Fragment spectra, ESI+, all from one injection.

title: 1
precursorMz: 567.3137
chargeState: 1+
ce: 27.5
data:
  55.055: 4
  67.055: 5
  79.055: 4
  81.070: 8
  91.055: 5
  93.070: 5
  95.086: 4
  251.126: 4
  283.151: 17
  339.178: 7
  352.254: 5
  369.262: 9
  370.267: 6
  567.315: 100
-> C28H48NaO10+; most likely C28H48O10 as [M+Na]+. No structure assigned.
Annotated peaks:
  55.055 C4H7+
  67.055 C5H7+
  79.055 C6H7+
  81.070 C6H9+
  91.055 C7H7+
  93.070 C7H9+
  95.086 C7H11+
  251.126 C12H20NaO4+
  283.151 C13H24NaO5+
  339.178 C16H28NaO6+
  369.262 C19H38NaO5+
  567.315 precursor

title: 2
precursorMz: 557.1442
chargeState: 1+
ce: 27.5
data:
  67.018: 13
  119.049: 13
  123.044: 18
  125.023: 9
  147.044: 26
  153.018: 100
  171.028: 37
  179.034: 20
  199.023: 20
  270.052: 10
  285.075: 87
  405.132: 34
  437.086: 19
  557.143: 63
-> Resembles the [M+H]+ spectrum of Binaringenin (O=C1CC(c2ccc(O)c(-c3cc(C4CC(=O)c5c(O)cc(O)cc5O4)ccc3O)c2)Oc2cc(O)cc(O)c21, m/z 543.1286); the precursor differs by +CH2. (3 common, 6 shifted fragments) That gives C31H24O10 ([M+H]+). The scaffold is a hypothesis.
Annotated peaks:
  147.044 C9H7O2+
  153.018 C7H5O4+
  179.034 C9H7O4+
  285.075 C16H13O5+
  405.132 C24H21O6+
  437.086 C23H17O9+
  557.143 precursor

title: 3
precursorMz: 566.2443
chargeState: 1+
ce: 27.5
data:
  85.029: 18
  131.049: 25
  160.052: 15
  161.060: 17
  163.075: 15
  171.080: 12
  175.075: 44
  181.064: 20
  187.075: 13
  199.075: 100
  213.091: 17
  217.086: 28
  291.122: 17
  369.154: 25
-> C24H40NO14+; most likely C24H36O14 as [M+NH4]+. No structure assigned.
Annotated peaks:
  85.029 C4H5O2+
  131.049 C9H7O+
  160.052 C10H8O2+•
  161.060 C10H9O2+
  163.075 C10H11O2+
  171.080 C12H11O+
  175.075 C11H11O2+
  181.064 C13H9O+
  187.075 C12H11O2+
  199.075 C13H11O2+
  213.091 C14H13O2+
  217.086 C13H13O3+
  291.122 C16H19O5+
  369.154 C18H25O8+

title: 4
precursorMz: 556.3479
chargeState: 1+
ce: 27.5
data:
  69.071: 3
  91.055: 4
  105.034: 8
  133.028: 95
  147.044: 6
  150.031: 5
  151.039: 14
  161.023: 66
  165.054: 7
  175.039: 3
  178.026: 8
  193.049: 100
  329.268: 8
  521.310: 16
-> C29H50NO9+; most likely C29H46O9 as [M+NH4]+. No structure assigned.
Annotated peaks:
  105.034 C7H5O+
  133.028 C8H5O2+
  147.044 C9H7O2+
  151.039 C8H7O3+
  161.023 C9H5O3+
  165.054 C9H9O3+
  193.049 C10H9O4+
  329.268 C19H37O4+
  521.310 C29H45O8+ (H2O + NH3 lost)

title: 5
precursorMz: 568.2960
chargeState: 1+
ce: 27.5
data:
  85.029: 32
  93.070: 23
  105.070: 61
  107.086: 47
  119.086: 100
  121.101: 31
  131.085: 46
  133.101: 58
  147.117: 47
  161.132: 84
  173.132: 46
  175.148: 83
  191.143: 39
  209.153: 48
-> C25H46NO13+; most likely C25H42O13 as [M+NH4]+. No structure assigned.
Annotated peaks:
  85.029 C4H5O2+
  93.070 C7H9+
  105.070 C8H9+
  107.086 C8H11+
  119.086 C9H11+
  121.101 C9H13+
  131.085 C10H11+
  133.101 C10H13+
  147.117 C11H15+
  161.132 C12H17+
  173.132 C13H17+
  175.148 C13H19+
  191.143 C13H19O+
  209.153 C13H21O2+

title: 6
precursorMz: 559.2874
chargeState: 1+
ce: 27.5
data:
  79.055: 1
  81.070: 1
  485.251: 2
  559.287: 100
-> Composition C29H44NaO9+; not identified further.
Annotated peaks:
  79.055 C6H7+
  81.070 C6H9+
  485.251 C26H38NaO7+ (C3H6O2 lost)
  559.287 precursor

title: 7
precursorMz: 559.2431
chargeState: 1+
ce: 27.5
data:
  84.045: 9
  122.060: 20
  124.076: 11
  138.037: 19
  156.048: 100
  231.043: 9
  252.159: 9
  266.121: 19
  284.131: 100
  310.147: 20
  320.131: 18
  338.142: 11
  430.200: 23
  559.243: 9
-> Formula C33H35FN2O3S ([M+H]+), rings plus double bonds: 17. No structure assigned.
Annotated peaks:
  84.045 C4H6NO+
  122.060 C7H8NO+
  124.076 C7H10NO+
  138.037 C7H8NS+
  156.048 C7H10NOS+
  252.159 C14H22NO3+
  266.121 C14H20NO2S+
  310.147 C16H24NO3S+
  320.131 C17H22NO3S+
  430.200 C28H29FNS+
  559.243 precursor

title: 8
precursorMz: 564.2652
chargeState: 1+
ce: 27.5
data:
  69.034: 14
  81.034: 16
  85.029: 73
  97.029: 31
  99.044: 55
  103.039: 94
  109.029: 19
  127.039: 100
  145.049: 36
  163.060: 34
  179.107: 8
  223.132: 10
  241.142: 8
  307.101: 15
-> C25H42NO13+; most likely C25H38O13 as [M+NH4]+. No structure assigned.
Annotated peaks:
  69.034 C4H5O+
  81.034 C5H5O+
  85.029 C4H5O2+
  97.029 C5H5O2+
  99.044 C5H7O2+
  103.039 C4H7O3+
  109.029 C6H5O2+
  127.039 C6H7O3+
  145.049 C6H9O4+
  163.060 C6H11O5+
  179.107 C11H15O2+
  223.132 C13H19O3+
  307.101 C12H19O9+

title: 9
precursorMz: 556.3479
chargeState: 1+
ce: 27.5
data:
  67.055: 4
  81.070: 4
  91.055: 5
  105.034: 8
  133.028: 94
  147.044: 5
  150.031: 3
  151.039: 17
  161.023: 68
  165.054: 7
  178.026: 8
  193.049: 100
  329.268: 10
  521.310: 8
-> C29H50NO9+; most likely C29H46O9 as [M+NH4]+. No structure assigned.
Annotated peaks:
  91.055 C7H7+
  105.034 C7H5O+
  133.028 C8H5O2+
  147.044 C9H7O2+
  151.039 C8H7O3+
  161.023 C9H5O3+
  165.054 C9H9O3+
  193.049 C10H9O4+
  329.268 C19H37O4+
  521.310 C29H45O8+ (H2O + NH3 lost)

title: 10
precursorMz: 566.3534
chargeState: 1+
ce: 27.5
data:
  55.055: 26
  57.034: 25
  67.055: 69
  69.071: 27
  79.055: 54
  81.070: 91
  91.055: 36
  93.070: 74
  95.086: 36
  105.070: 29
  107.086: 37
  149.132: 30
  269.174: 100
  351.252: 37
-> C27H52NO11+; most likely C27H48O11 as [M+NH4]+. No structure assigned.
Annotated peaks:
  55.055 C4H7+
  57.034 C3H5O+
  67.055 C5H7+
  69.071 C5H9+
  79.055 C6H7+
  81.070 C6H9+
  91.055 C7H7+
  93.070 C7H9+
  95.086 C7H11+
  105.070 C8H9+
  107.086 C8H11+
  149.132 C11H17+
  269.174 C15H25O4+

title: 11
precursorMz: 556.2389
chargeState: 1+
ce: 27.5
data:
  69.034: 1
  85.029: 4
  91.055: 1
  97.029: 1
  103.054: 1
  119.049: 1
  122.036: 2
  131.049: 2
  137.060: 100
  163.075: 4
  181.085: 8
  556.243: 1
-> C26H38NO12+; most likely C26H34O12 as [M+NH4]+. No structure assigned.
Annotated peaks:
  85.029 C4H5O2+
  137.060 C8H9O2+
  181.085 C10H13O3+
  556.243 precursor

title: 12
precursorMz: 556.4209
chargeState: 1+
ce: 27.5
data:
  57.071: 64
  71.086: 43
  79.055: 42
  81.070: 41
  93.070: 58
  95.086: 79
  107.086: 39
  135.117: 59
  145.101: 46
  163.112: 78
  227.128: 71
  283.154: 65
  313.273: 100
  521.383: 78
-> C31H58NO7+; most likely C31H54O7 as [M+NH4]+. No structure assigned. Likely class: Glycerolipids.
Annotated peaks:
  57.071 C4H9+
  71.086 C5H11+
  79.055 C6H7+
  81.070 C6H9+
  93.070 C7H9+
  95.086 C7H11+
  107.086 C8H11+
  135.117 C10H15+
  145.101 C11H13+
  163.112 C11H15O+
  227.128 C12H19O4+
  283.154 C15H23O5+
  313.273 C19H37O3+
  521.383 C31H53O6+ (H2O + NH3 lost)

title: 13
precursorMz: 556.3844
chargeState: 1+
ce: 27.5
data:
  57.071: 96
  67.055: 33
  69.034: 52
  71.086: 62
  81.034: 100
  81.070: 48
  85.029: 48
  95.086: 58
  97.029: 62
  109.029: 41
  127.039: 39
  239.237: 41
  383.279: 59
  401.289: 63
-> C30H54NO8+; most likely C30H50O8 as [M+NH4]+. No structure assigned.
Annotated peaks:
  57.071 C4H9+
  67.055 C5H7+
  69.034 C4H5O+
  71.086 C5H11+
  81.034 C5H5O+
  81.070 C6H9+
  85.029 C4H5O2+
  95.086 C7H11+
  97.029 C5H5O2+
  109.029 C6H5O2+
  127.039 C6H7O3+
  239.237 C16H31O+
  383.279 C22H39O5+
  401.289 C22H41O6+

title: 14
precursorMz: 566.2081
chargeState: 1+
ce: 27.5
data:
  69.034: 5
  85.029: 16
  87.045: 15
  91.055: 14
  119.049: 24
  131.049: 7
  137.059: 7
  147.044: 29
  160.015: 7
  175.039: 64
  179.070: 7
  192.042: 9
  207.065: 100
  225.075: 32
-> C23H36NO15+; most likely C23H32O15 as [M+NH4]+. No structure assigned. Likely class: Cinnamic acids and derivatives.
Annotated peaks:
  69.034 C4H5O+
  85.029 C4H5O2+
  87.045 C4H7O2+
  91.055 C7H7+
  119.049 C8H7O+
  131.049 C9H7O+
  137.059 C8H9O2+
  147.044 C9H7O2+
  175.039 C10H7O3+
  179.070 C10H11O3+
  207.065 C11H11O4+
  225.075 C11H13O5+

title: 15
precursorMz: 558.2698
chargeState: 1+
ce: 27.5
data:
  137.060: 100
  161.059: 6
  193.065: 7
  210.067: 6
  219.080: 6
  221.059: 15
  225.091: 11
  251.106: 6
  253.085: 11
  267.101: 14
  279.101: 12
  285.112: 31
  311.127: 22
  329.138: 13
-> C30H40NO9+; most likely C30H36O9 as [M+NH4]+. No structure assigned.
Annotated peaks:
  137.060 C8H9O2+
  161.059 C10H9O2+
  193.065 C14H9O+
  219.080 C16H11O+
  221.059 C15H9O2+
  225.091 C15H13O2+
  251.106 C17H15O2+
  253.085 C16H13O3+
  267.101 C17H15O3+
  279.101 C18H15O3+
  285.112 C17H17O4+
  311.127 C19H19O4+
  329.138 C19H21O5+

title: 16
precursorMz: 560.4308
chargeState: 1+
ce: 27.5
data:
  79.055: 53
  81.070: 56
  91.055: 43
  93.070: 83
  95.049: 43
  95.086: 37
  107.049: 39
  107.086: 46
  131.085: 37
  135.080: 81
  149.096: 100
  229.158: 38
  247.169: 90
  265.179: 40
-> Best ion formula, uncertain: C34H58NO5+.
Annotated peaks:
  79.055 C6H7+
  81.070 C6H9+
  91.055 C7H7+
  93.070 C7H9+
  95.049 C6H7O+
  95.086 C7H11+
  107.049 C7H7O+
  107.086 C8H11+
  131.085 C10H11+
  135.080 C9H11O+
  149.096 C10H13O+
  229.158 C16H21O+
  247.169 C16H23O2+
  265.179 C16H25O3+

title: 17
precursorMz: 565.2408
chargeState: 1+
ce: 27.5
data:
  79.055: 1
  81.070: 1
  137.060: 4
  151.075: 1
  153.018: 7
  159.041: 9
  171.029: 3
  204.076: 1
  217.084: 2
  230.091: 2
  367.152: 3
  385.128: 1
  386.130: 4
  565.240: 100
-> C30H38NaO9+; most likely C30H38O9 as [M+Na]+. No structure assigned.
Annotated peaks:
  79.055 C6H7+
  81.070 C6H9+
  137.060 C8H9O2+
  151.075 C9H11O2+
  153.018 C7H5O4+
  159.041 C8H8NaO2+
  171.029 C7H7O5+
  204.076 C10H13NaO3+•
  217.084 C11H14NaO3+
  230.091 C12H15NaO3+•
  367.152 C20H24NaO5+
  565.240 precursor

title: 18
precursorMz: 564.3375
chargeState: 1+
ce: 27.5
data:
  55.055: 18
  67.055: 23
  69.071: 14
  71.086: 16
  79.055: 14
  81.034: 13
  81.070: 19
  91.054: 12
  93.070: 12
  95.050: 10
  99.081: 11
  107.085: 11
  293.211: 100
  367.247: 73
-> C27H50NO11+; most likely C27H46O11 as [M+NH4]+. No structure assigned.
Annotated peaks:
  55.055 C4H7+
  67.055 C5H7+
  69.071 C5H9+
  71.086 C5H11+
  79.055 C6H7+
  81.034 C5H5O+
  81.070 C6H9+
  91.054 C7H7+
  93.070 C7H9+
  95.050 C6H7O+
  99.081 C6H11O+
  107.085 C8H11+
  293.211 C18H29O3+
  367.247 C21H35O5+

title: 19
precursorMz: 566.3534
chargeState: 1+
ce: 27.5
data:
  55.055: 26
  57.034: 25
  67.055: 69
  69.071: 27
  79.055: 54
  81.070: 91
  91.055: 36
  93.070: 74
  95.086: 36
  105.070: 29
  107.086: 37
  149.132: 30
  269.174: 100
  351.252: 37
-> C27H52NO11+; most likely C27H48O11 as [M+NH4]+. No structure assigned.
Annotated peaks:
  55.055 C4H7+
  57.034 C3H5O+
  67.055 C5H7+
  69.071 C5H9+
  79.055 C6H7+
  81.070 C6H9+
  91.055 C7H7+
  93.070 C7H9+
  95.086 C7H11+
  105.070 C8H9+
  107.086 C8H11+
  149.132 C11H17+
  269.174 C15H25O4+

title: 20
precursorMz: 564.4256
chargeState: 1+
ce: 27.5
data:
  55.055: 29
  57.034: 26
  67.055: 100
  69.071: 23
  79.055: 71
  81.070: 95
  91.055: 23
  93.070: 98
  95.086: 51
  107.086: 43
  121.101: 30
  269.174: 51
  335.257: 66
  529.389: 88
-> C33H58NO6+; most likely C33H54O6 as [M+NH4]+. No structure assigned.
Annotated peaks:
  55.055 C4H7+
  57.034 C3H5O+
  67.055 C5H7+
  69.071 C5H9+
  79.055 C6H7+
  81.070 C6H9+
  91.055 C7H7+
  93.070 C7H9+
  95.086 C7H11+
  107.086 C8H11+
  121.101 C9H13+
  269.174 C15H25O4+
  335.257 C21H35O3+
  529.389 C33H53O5+ (H2O + NH3 lost)

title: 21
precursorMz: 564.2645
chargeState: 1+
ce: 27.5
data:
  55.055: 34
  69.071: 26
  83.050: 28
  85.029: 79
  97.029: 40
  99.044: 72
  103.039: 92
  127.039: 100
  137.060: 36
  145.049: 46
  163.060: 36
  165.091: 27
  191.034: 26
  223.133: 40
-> Best ion formula, uncertain: C25H42NO13+.
Annotated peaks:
  55.055 C4H7+
  69.071 C5H9+
  83.050 C5H7O+
  85.029 C4H5O2+
  97.029 C5H5O2+
  99.044 C5H7O2+
  103.039 C4H7O3+
  127.039 C6H7O3+
  137.060 C8H9O2+
  145.049 C6H9O4+
  163.060 C6H11O5+
  165.091 C10H13O2+
  191.034 C10H7O4+
  223.133 C13H19O3+

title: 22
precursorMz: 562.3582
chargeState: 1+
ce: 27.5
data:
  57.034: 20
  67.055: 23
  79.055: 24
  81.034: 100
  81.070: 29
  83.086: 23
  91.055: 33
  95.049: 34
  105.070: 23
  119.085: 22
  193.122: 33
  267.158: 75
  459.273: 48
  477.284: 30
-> C28H52NO10+; most likely C28H48O10 as [M+NH4]+. No structure assigned.
Annotated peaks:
  57.034 C3H5O+
  67.055 C5H7+
  79.055 C6H7+
  81.034 C5H5O+
  81.070 C6H9+
  83.086 C6H11+
  91.055 C7H7+
  95.049 C6H7O+
  105.070 C8H9+
  119.085 C9H11+
  193.122 C12H17O2+
  267.158 C15H23O4+
  459.273 C27H39O6+
  477.284 C27H41O7+ (CH11NO3 lost)

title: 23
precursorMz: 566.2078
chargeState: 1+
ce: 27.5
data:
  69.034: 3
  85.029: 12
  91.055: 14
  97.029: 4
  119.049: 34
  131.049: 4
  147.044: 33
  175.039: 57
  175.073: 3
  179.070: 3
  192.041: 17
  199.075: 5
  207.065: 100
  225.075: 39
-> C23H36NO15+; most likely C23H32O15 as [M+NH4]+. No structure assigned. Likely class: Cinnamic acids and derivatives.
Annotated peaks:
  85.029 C4H5O2+
  91.055 C7H7+
  119.049 C8H7O+
  147.044 C9H7O2+
  175.039 C10H7O3+
  192.041 C10H8O4+•
  199.075 C13H11O2+
  207.065 C11H11O4+
  225.075 C11H13O5+

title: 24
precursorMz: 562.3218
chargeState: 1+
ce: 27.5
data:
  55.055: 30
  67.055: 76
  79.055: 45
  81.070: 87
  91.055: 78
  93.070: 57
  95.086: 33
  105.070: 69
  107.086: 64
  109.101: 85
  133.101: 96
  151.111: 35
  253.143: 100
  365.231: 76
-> C27H48NO11+; most likely C27H44O11 as [M+NH4]+. No structure assigned.
Annotated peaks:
  55.055 C4H7+
  67.055 C5H7+
  79.055 C6H7+
  81.070 C6H9+
  91.055 C7H7+
  93.070 C7H9+
  95.086 C7H11+
  105.070 C8H9+
  107.086 C8H11+
  109.101 C8H13+
  133.101 C10H13+
  151.111 C10H15O+
  253.143 C14H21O4+
  365.231 C21H33O5+

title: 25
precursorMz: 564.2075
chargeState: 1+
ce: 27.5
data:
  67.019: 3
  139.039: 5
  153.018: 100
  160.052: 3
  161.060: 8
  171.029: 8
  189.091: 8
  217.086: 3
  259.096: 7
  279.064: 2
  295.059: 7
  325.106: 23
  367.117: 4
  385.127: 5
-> C27H34NO12+; most likely C27H30O12 as [M+NH4]+. No structure assigned.
Annotated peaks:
  139.039 C7H7O3+
  153.018 C7H5O4+
  161.060 C10H9O2+
  171.029 C7H7O5+
  189.091 C12H13O2+
  259.096 C15H15O4+
  295.059 C17H11O5+
  325.106 C19H17O5+
  367.117 C21H19O6+
  385.127 C21H21O7+

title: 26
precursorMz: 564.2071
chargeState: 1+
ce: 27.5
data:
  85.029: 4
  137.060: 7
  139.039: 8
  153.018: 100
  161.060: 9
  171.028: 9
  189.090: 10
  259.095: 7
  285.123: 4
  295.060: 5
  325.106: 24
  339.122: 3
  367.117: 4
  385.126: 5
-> C27H34NO12+; most likely C27H30O12 as [M+NH4]+. No structure assigned.
Annotated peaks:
  137.060 C8H9O2+
  139.039 C7H7O3+
  153.018 C7H5O4+
  161.060 C10H9O2+
  171.028 C7H7O5+
  189.090 C12H13O2+
  295.060 C17H11O5+
  325.106 C19H17O5+
  367.117 C21H19O6+

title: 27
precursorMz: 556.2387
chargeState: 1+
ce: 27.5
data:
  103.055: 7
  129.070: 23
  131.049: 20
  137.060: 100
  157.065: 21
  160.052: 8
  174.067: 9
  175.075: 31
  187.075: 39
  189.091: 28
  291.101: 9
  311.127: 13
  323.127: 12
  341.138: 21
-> Level 2: C26H34O12 | [M+NH4]+ | COc1cc(C(O)C2COC(c3ccc(OC4OC(CO)C(O)C(O)C4O)c(OC)c3)C2CO)ccc1O Regioisomers cannot be ruled out by MS2. Class: Lignans, neolignans and related compounds > Lignan glycosides.
Annotated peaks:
  103.055 C8H7+
  129.070 C10H9+
  131.049 C9H7O+
  137.060 C8H9O2+
  157.065 C11H9O+
  175.075 C11H11O2+
  187.075 C12H11O2+
  189.091 C12H13O2+
  291.101 C19H15O3+

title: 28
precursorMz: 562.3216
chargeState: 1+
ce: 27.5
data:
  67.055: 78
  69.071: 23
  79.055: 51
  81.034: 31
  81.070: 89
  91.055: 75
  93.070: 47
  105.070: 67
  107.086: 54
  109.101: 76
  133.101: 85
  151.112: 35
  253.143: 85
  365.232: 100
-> C27H48NO11+; most likely C27H44O11 as [M+NH4]+. No structure assigned.
Annotated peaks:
  67.055 C5H7+
  69.071 C5H9+
  79.055 C6H7+
  81.034 C5H5O+
  81.070 C6H9+
  91.055 C7H7+
  93.070 C7H9+
  105.070 C8H9+
  107.086 C8H11+
  109.101 C8H13+
  133.101 C10H13+
  151.112 C10H15O+
  253.143 C14H21O4+
  365.232 C21H33O5+

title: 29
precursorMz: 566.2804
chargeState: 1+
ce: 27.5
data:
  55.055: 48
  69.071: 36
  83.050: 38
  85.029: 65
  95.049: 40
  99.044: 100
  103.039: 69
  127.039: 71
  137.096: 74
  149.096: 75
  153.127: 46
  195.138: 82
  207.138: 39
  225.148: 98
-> C25H44NO13+; most likely C25H40O13 as [M+NH4]+. No structure assigned.
Annotated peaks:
  55.055 C4H7+
  69.071 C5H9+
  83.050 C5H7O+
  85.029 C4H5O2+
  95.049 C6H7O+
  99.044 C5H7O2+
  103.039 C4H7O3+
  127.039 C6H7O3+
  137.096 C9H13O+
  149.096 C10H13O+
  153.127 C10H17O+
  195.138 C12H19O2+
  207.138 C13H19O2+
  225.148 C13H21O3+

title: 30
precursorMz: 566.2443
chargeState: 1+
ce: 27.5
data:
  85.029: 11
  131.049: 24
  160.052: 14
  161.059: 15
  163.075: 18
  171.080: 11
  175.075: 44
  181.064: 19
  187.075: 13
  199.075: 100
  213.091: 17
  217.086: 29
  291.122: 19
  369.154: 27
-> C24H40NO14+; most likely C24H36O14 as [M+NH4]+. No structure assigned.
Annotated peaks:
  85.029 C4H5O2+
  131.049 C9H7O+
  160.052 C10H8O2+•
  161.059 C10H9O2+
  163.075 C10H11O2+
  171.080 C12H11O+
  175.075 C11H11O2+
  181.064 C13H9O+
  187.075 C12H11O2+
  199.075 C13H11O2+
  213.091 C14H13O2+
  217.086 C13H13O3+
  291.122 C16H19O5+
  369.154 C18H25O8+

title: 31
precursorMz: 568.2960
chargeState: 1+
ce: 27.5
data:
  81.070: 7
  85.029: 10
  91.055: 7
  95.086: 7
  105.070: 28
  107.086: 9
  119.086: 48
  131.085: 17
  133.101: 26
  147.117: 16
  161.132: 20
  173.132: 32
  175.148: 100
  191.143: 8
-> C25H46NO13+; most likely C25H42O13 as [M+NH4]+. No structure assigned.
Annotated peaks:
  81.070 C6H9+
  85.029 C4H5O2+
  91.055 C7H7+
  95.086 C7H11+
  105.070 C8H9+
  107.086 C8H11+
  119.086 C9H11+
  131.085 C10H11+
  133.101 C10H13+
  147.117 C11H15+
  161.132 C12H17+
  173.132 C13H17+
  175.148 C13H19+
  191.143 C13H19O+

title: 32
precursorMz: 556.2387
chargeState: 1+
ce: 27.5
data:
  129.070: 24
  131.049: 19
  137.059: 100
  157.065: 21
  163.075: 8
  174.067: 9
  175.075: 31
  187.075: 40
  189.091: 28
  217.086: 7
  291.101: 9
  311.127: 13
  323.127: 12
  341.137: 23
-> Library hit: COc1cc(C(O)C2COC(c3ccc(OC4OC(CO)C(O)C(O)C4O)c(OC)c3)C2CO)ccc1O; C26H34O12; [M+NH4]+. Stereochemistry is not determined. Belongs to Lignans, neolignans and related compounds / Lignan glycosides.
Annotated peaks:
  129.070 C10H9+
  131.049 C9H7O+
  137.059 C8H9O2+
  157.065 C11H9O+
  163.075 C10H11O2+
  175.075 C11H11O2+
  187.075 C12H11O2+
  189.091 C12H13O2+
  217.086 C13H13O3+
  291.101 C19H15O3+

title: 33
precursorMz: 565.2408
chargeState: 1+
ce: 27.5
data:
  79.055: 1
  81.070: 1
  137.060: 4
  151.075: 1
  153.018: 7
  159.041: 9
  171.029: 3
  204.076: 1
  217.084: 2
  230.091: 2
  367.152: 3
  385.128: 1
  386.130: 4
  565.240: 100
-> C30H38NaO9+; most likely C30H38O9 as [M+Na]+. No structure assigned.
Annotated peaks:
  79.055 C6H7+
  81.070 C6H9+
  137.060 C8H9O2+
  151.075 C9H11O2+
  153.018 C7H5O4+
  159.041 C8H8NaO2+
  171.029 C7H7O5+
  204.076 C10H13NaO3+•
  217.084 C11H14NaO3+
  230.091 C12H15NaO3+•
  367.152 C20H24NaO5+
  565.240 precursor

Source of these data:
Species named by the depositors: Cycas revoluta
MS platform: Q Exactive
Project: Reference metabolome of Cycas revoluta, several tissues, redundant spectra removed
